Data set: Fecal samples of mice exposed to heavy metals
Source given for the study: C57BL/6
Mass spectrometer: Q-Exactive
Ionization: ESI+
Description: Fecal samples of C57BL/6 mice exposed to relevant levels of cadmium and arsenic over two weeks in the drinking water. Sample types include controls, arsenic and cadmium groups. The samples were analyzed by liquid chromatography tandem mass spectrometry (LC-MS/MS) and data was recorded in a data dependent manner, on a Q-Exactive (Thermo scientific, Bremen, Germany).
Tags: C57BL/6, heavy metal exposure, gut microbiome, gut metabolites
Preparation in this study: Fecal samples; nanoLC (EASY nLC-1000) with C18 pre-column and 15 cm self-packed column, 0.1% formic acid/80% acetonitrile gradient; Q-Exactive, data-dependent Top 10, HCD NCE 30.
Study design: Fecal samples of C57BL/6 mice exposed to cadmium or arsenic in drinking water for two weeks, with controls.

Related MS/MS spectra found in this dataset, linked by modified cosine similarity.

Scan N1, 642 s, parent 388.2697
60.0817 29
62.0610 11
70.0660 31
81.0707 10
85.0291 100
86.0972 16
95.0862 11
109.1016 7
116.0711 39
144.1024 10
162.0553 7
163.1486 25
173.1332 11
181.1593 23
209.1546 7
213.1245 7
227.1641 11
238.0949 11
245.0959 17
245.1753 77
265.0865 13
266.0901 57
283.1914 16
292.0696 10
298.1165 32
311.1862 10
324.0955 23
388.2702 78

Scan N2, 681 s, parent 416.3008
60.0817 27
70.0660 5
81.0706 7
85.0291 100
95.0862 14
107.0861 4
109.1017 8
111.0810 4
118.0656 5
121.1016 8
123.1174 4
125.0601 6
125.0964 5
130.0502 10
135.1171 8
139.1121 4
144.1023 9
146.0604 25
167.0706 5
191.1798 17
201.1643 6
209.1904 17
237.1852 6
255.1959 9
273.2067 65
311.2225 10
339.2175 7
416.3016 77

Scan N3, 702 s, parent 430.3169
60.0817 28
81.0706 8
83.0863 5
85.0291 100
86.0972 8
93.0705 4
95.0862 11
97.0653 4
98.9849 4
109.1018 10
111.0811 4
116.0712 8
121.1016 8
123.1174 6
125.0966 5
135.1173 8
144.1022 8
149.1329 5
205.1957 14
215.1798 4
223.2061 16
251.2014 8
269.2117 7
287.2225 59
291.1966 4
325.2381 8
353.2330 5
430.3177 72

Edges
N3 = N2 +CH2 (14.0161)
N2 = N1 +C2H4 (28.0310)

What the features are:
N2: acylcarnitine; CAR 15:1;O2; C22H41NO6; [M+H]+.
N3: Lipid: CAR 16:1;O2 (C23H43NO6, [M+H]+).
N1: acylcarnitine; CAR 13:1;O2; C20H37NO6; [M+H]+. Only the carbons, unsaturation and extra oxygens of the chain are known.
